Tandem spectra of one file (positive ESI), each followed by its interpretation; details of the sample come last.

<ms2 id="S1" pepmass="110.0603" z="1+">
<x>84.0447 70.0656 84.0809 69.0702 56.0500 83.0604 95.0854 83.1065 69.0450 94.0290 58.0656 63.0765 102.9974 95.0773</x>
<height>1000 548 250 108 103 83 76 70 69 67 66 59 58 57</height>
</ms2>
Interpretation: Ion formula C6H8NO+; adduct and structure open. RT = 0.7 min.
Annotated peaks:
56.0500 C3H6N+
84.0447 C4H6NO+
94.0290 C5H4NO+

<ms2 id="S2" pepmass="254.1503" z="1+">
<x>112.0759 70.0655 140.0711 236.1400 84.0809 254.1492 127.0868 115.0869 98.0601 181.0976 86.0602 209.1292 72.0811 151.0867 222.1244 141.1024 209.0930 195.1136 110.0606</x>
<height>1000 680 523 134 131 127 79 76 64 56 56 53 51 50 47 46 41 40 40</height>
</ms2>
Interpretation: C12H20N3O3+; most likely C12H19N3O3 as [M+H]+. No structure assigned. Likely class: Carboxylic acids and derivatives. RT = 0.7 min.
Ranked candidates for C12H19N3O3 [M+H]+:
0.49 CC(=O)N1CCCC1C(=O)N1CCCC1C(N)=O
0.03 CC=C(NC(=O)C1CCCN1C(C)=O)C(=O)NC
0.48 not listed
Annotated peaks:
70.0655 C4H8N+
72.0811 C4H10N+
84.0809 C5H10N+
86.0602 C4H8NO+
98.0601 C5H8NO+
110.0606 C6H8NO+
112.0759 C6H10NO+
115.0869 C5H11N2O+
127.0868 C6H11N2O+
140.0711 C7H10NO2+
141.1024 C7H13N2O+
151.0867 C8H11N2O+
181.0976 C9H13N2O2+
195.1136 C10H15N2O2+
209.0930 C10H13N2O3+
209.1292 C11H17N2O2+
222.1244 C11H16N3O2+
236.1400 C12H18N3O2+
254.1492 C12H20N3O3+ (precursor)

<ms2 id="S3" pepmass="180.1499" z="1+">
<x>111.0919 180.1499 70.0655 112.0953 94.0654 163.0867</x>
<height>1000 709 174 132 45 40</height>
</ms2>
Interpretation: Ion formula C10H18N3+; adduct and structure open. RT = 0.6 min.
Annotated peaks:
70.0655 C4H8N+
94.0654 C6H8N+
111.0919 C6H11N2+
180.1499 C10H18N3+ (precursor)

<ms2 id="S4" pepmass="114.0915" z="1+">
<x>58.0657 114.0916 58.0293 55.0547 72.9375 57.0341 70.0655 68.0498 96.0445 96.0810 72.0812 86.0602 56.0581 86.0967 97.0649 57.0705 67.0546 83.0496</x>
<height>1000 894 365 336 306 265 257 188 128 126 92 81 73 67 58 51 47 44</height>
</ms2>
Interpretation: Ion formula C6H12NO+; adduct and structure open. RT = 0.8 min.
Annotated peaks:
55.0547 C4H7+
57.0341 C3H5O+
57.0705 C4H9+
58.0293 C2H4NO+
58.0657 C3H8N+
67.0546 C5H7+
68.0498 C4H6N+
70.0655 C4H8N+
72.0812 C4H10N+
83.0496 C5H7O+
86.0602 C4H8NO+
86.0967 C5H12N+
96.0810 C6H10N+
97.0649 C6H9O+
114.0916 C6H12NO+ (precursor)

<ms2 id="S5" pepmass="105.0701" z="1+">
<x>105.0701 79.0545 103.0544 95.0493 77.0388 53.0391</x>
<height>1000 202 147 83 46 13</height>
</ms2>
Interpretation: Ion formula C8H9+; adduct and structure open. RT = 0.7 min.
Annotated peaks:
53.0391 C4H5+
77.0388 C6H5+
79.0545 C6H7+
105.0701 C8H9+ (precursor)

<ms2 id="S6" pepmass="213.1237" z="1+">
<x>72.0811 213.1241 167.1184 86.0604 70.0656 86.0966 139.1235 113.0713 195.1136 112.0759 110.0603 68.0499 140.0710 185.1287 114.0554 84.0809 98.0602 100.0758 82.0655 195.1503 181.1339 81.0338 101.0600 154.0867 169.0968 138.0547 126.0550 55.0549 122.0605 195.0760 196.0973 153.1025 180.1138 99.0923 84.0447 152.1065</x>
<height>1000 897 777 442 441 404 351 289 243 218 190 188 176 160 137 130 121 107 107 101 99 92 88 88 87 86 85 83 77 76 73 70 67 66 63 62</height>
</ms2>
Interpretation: C10H17N2O3+; most likely C10H16N2O3 as [M+H]+. No structure assigned. RT = 0.8 min.
Annotated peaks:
55.0549 C4H7+
68.0499 C4H6N+
70.0656 C4H8N+
72.0811 C4H10N+
81.0338 C5H5O+
82.0655 C5H8N+
84.0447 C4H6NO+
84.0809 C5H10N+
86.0604 C4H8NO+
86.0966 C5H12N+
98.0602 C5H8NO+
99.0923 C5H11N2+
100.0758 C5H10NO+
101.0600 C5H9O2+
110.0603 C6H8NO+
112.0759 C6H10NO+
113.0713 C5H9N2O+
114.0554 C5H8NO2+
122.0605 C7H8NO+
126.0550 C6H8NO2+
138.0547 C7H8NO2+
139.1235 C8H15N2+
140.0710 C7H10NO2+
152.1065 C9H14NO+
153.1025 C8H13N2O+
154.0867 C8H12NO2+
167.1184 C9H15N2O+
169.0968 C8H13N2O2+
185.1287 C9H17N2O2+
195.1136 C10H15N2O2+
196.0973 C10H14NO3+
213.1241 C10H17N2O3+ (precursor)

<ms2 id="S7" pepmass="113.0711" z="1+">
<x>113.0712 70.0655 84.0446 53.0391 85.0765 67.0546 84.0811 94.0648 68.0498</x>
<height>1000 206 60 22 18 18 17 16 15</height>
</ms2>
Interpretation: C5H9N2O+; most likely C5H8N2O as [M+H]+. No structure assigned. RT = 0.7 min.
Ranked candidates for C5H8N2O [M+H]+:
0.12 4-methyl-5,6-dihydro-1H-pyrimidin-2-one, CC1=NC(=O)NCC1
0.88 not listed
Annotated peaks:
53.0391 C4H5+
68.0498 C4H6N+
70.0655 C4H8N+
84.0446 C4H6NO+
85.0765 C4H9N2+
113.0712 C5H9N2O+ (precursor)

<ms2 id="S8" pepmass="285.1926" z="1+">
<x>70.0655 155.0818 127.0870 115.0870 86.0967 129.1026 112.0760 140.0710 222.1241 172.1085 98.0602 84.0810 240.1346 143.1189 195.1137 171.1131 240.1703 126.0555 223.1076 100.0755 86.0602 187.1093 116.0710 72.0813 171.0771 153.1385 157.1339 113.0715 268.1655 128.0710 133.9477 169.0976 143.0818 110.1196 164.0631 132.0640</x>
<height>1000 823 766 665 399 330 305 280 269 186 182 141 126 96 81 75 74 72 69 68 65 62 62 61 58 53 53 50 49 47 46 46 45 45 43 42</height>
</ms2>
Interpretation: C13H25N4O3+; most likely C13H24N4O3 as [M+H]+. No structure assigned. RT = 0.6 min.
Annotated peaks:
70.0655 C4H8N+
72.0813 C4H10N+
84.0810 C5H10N+
86.0602 C4H8NO+
86.0967 C5H12N+
98.0602 C5H8NO+
100.0755 C5H10NO+
112.0760 C6H10NO+
113.0715 C5H9N2O+
115.0870 C5H11N2O+
116.0710 C5H10NO2+
126.0555 C6H8NO2+
127.0870 C6H11N2O+
128.0710 C6H10NO2+
129.1026 C6H13N2O+
140.0710 C7H10NO2+
143.0818 C6H11N2O2+
143.1189 C7H15N2O+
153.1385 C9H17N2+
155.0818 C7H11N2O2+
157.1339 C8H17N2O+
169.0976 C8H13N2O2+
171.0771 C7H11N2O3+
171.1131 C8H15N2O2+
172.1085 C7H14N3O2+
195.1137 C10H15N2O2+
222.1241 C11H16N3O2+
240.1346 C11H18N3O3+
240.1703 C12H22N3O2+
268.1655 C13H22N3O3+

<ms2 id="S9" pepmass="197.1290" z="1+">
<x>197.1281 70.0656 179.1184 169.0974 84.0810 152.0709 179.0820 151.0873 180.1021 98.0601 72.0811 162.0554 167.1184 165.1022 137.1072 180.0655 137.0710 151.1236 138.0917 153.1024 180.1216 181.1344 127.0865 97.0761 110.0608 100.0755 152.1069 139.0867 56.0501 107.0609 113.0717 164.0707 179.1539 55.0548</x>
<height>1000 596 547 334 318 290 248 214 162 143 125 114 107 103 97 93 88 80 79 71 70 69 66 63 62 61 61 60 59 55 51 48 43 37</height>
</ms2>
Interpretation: Ion formula C10H17N2O2+; adduct and structure open. RT = 0.7 min.
Annotated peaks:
55.0548 C4H7+
56.0501 C3H6N+
70.0656 C4H8N+
72.0811 C4H10N+
84.0810 C5H10N+
97.0761 C5H9N2+
98.0601 C5H8NO+
100.0755 C5H10NO+
107.0609 C6H7N2+
110.0608 C6H8NO+
113.0717 C5H9N2O+
127.0865 C6H11N2O+
137.0710 C7H9N2O+
137.1072 C8H13N2+
138.0917 C8H12NO+
139.0867 C7H11N2O+
151.0873 C8H11N2O+
151.1236 C9H15N2+
152.0709 C8H10NO2+
152.1069 C9H14NO+
153.1024 C8H13N2O+
165.1022 C9H13N2O+
167.1184 C9H15N2O+
169.0974 C8H13N2O2+
179.1184 C10H15N2O+
180.1021 C10H14NO2+
197.1281 C10H17N2O2+ (precursor)

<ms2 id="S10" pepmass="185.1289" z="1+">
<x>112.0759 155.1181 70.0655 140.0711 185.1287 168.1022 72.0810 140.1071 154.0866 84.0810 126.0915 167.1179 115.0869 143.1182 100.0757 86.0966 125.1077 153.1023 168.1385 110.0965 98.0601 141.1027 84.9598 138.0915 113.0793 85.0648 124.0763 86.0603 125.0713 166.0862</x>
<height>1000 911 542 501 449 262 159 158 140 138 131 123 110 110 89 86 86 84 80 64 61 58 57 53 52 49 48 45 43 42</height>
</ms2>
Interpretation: Ion formula C9H17N2O2+; adduct and structure open. RT = 0.7 min.
Annotated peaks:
70.0655 C4H8N+
72.0810 C4H10N+
84.0810 C5H10N+
85.0648 C5H9O+
86.0603 C4H8NO+
86.0966 C5H12N+
98.0601 C5H8NO+
100.0757 C5H10NO+
110.0965 C7H12N+
112.0759 C6H10NO+
115.0869 C5H11N2O+
124.0763 C7H10NO+
125.0713 C6H9N2O+
125.1077 C7H13N2+
126.0915 C7H12NO+
138.0915 C8H12NO+
140.0711 C7H10NO2+
140.1071 C8H14NO+
141.1027 C7H13N2O+
143.1182 C7H15N2O+
153.1023 C8H13N2O+
154.0866 C8H12NO2+
155.1181 C8H15N2O+
167.1179 C9H15N2O+
168.1022 C9H14NO2+
185.1287 C9H17N2O2+ (precursor)

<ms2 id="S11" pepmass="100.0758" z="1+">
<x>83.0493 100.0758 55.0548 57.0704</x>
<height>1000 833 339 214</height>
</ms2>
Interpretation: Ion formula C5H10NO+; adduct and structure open. RT = 0.8 min.
Annotated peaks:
55.0548 C4H7+
57.0704 C4H9+
83.0493 C5H7O+
100.0758 C5H10NO+ (precursor)

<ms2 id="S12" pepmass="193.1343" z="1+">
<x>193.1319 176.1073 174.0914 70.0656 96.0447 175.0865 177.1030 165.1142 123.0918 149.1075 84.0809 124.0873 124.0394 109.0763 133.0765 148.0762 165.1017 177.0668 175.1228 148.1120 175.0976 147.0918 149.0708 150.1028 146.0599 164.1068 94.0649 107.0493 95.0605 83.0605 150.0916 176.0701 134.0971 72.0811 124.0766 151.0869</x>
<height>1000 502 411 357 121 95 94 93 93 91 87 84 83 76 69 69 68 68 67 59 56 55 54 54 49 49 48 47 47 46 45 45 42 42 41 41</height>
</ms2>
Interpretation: No confident match or formula. RT = 0.7 min

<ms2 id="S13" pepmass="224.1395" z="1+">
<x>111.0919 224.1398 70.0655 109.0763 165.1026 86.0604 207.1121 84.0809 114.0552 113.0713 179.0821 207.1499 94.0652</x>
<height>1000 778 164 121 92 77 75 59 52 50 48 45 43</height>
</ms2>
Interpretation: Ion formula C11H18N3O2+; adduct and structure open. RT = 0.7 min.
Annotated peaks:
70.0655 C4H8N+
84.0809 C5H10N+
86.0604 C4H8NO+
94.0652 C6H8N+
109.0763 C6H9N2+
111.0919 C6H11N2+
113.0713 C5H9N2O+
114.0552 C5H8NO2+
165.1026 C9H13N2O+
179.0821 C9H11N2O2+
224.1398 C11H18N3O2+ (precursor)

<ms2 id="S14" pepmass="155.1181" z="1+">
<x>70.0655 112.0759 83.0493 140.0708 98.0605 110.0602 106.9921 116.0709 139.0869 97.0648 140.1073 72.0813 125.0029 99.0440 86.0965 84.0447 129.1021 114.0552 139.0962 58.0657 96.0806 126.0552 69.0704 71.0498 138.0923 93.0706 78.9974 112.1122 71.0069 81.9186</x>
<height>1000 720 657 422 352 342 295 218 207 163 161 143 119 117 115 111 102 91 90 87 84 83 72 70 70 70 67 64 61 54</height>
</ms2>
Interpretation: Ion formula C8H15N2O+; adduct and structure open. RT = 0.7 min.
Annotated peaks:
58.0657 C3H8N+
69.0704 C5H9+
70.0655 C4H8N+
71.0498 C4H7O+
72.0813 C4H10N+
83.0493 C5H7O+
84.0447 C4H6NO+
86.0965 C5H12N+
93.0706 C7H9+
96.0806 C6H10N+
97.0648 C6H9O+
98.0605 C5H8NO+
110.0602 C6H8NO+
112.0759 C6H10NO+
112.1122 C7H14N+
129.1021 C6H13N2O+
138.0923 C8H12NO+
139.0869 C7H11N2O+

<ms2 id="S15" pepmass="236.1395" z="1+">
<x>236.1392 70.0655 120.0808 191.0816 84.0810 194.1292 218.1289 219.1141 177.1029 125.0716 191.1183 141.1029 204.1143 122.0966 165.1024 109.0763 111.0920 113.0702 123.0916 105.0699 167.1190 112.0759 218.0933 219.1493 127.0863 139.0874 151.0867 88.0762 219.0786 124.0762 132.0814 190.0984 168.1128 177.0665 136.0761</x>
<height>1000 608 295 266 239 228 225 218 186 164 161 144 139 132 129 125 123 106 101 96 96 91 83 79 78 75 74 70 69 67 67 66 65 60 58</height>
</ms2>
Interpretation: Ion formula C12H18N3O2+; adduct and structure open. RT = 0.7 min.
Annotated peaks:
70.0655 C4H8N+
84.0810 C5H10N+
88.0762 C4H10NO+
105.0699 C8H9+
109.0763 C6H9N2+
111.0920 C6H11N2+
112.0759 C6H10NO+
120.0808 C8H10N+
122.0966 C8H12N+
123.0916 C7H11N2+
124.0762 C7H10NO+
125.0716 C6H9N2O+
127.0863 C6H11N2O+
132.0814 C9H10N+
136.0761 C8H10NO+
139.0874 C7H11N2O+
141.1029 C7H13N2O+
151.0867 C8H11N2O+
165.1024 C9H13N2O+
167.1190 C9H15N2O+
168.1128 C8H14N3O+
177.0665 C9H9N2O2+
177.1029 C10H13N2O+
190.0984 C10H12N3O+
191.0816 C10H11N2O2+
191.1183 C11H15N2O+
194.1292 C10H16N3O+
204.1143 C11H14N3O+
218.1289 C12H16N3O+
219.1141 C12H15N2O2+
236.1392 C12H18N3O2+ (precursor)

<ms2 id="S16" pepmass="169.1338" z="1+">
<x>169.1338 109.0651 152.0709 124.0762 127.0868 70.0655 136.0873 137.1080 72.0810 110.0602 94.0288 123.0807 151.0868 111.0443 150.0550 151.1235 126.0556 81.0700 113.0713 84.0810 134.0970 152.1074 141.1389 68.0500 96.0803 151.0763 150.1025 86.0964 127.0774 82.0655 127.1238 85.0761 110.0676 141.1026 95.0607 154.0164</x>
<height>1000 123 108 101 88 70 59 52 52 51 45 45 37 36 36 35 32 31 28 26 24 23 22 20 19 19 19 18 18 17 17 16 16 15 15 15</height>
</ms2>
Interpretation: Ion formula C9H17N2O+; adduct and structure open. May be an in-source fragment. RT = 0.7 min.
Annotated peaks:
68.0500 C4H6N+
70.0655 C4H8N+
72.0810 C4H10N+
81.0700 C6H9+
82.0655 C5H8N+
84.0810 C5H10N+
85.0761 C4H9N2+
86.0964 C5H12N+
95.0607 C5H7N2+
96.0803 C6H10N+
109.0651 C7H9O+
110.0602 C6H8NO+
113.0713 C5H9N2O+
123.0807 C8H11O+
124.0762 C7H10NO+
127.0868 C6H11N2O+
127.1238 C7H15N2+
134.0970 C9H12N+
137.1080 C8H13N2+
141.1026 C7H13N2O+
141.1389 C8H17N2+
151.1235 C9H15N2+
152.1074 C9H14NO+
169.1338 C9H17N2O+ (precursor)

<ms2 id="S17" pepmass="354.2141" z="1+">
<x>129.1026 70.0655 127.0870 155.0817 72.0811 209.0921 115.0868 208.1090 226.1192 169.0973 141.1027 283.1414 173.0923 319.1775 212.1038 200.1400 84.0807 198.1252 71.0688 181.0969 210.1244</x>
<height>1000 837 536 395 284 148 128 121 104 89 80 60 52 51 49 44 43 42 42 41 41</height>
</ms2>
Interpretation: C16H28N5O4+; most likely C16H27N5O4 as [M+H]+. No structure assigned. RT = 0.6 min.
Ranked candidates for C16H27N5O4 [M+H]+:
0.09 CC(NC(=O)C1CCCN1C(=O)CN)C(=O)NCC(=O)N1CCCC1 (in silico)
0.03 CNC(=O)C1CCCN1C(=O)C(C)NC(=O)C1CCCN1C(=O)CN (in silico)
0.88 not listed
Annotated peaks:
70.0655 C4H8N+
72.0811 C4H10N+
84.0807 C5H10N+
115.0868 C5H11N2O+
127.0870 C6H11N2O+
129.1026 C6H13N2O+
141.1027 C7H13N2O+
155.0817 C7H11N2O2+
169.0973 C8H13N2O2+
173.0923 C7H13N2O3+
181.0969 C9H13N2O2+
200.1400 C9H18N3O2+
208.1090 C10H14N3O2+
209.0921 C10H13N2O3+
210.1244 C10H16N3O2+
212.1038 C9H14N3O3+
226.1192 C10H16N3O3+
283.1414 C12H19N4O4+
319.1775 C16H23N4O3+

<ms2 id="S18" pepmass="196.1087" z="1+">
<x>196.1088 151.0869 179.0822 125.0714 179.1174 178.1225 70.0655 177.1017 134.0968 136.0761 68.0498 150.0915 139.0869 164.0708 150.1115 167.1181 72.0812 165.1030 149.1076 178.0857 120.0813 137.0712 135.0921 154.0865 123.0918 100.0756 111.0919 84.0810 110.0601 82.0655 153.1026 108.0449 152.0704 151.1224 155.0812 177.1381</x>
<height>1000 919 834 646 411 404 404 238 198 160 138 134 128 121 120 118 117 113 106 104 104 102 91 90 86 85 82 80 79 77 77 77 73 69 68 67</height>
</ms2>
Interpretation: Tentative composition C9H14N3O2+. RT = 0.8 min.
Annotated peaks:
68.0498 C4H6N+
70.0655 C4H8N+
72.0812 C4H10N+
82.0655 C5H8N+
84.0810 C5H10N+
100.0756 C5H10NO+
108.0449 C6H6NO+
110.0601 C6H8NO+
111.0919 C6H11N2+
120.0813 C8H10N+
123.0918 C7H11N2+
125.0714 C6H9N2O+
135.0921 C8H11N2+
136.0761 C8H10NO+
137.0712 C7H9N2O+
139.0869 C7H11N2O+
151.0869 C8H11N2O+
152.0704 C8H10NO2+
153.1026 C8H13N2O+
154.0865 C8H12NO2+
155.0812 C7H11N2O2+
179.0822 C9H11N2O2+
196.1088 C9H14N3O2+ (precursor)

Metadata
Organism: Homo sapiens
Instrument: Q Exactive
Sample: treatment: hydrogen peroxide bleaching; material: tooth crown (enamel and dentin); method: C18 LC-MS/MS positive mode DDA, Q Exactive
Study: phase 3 300 human teeth samples
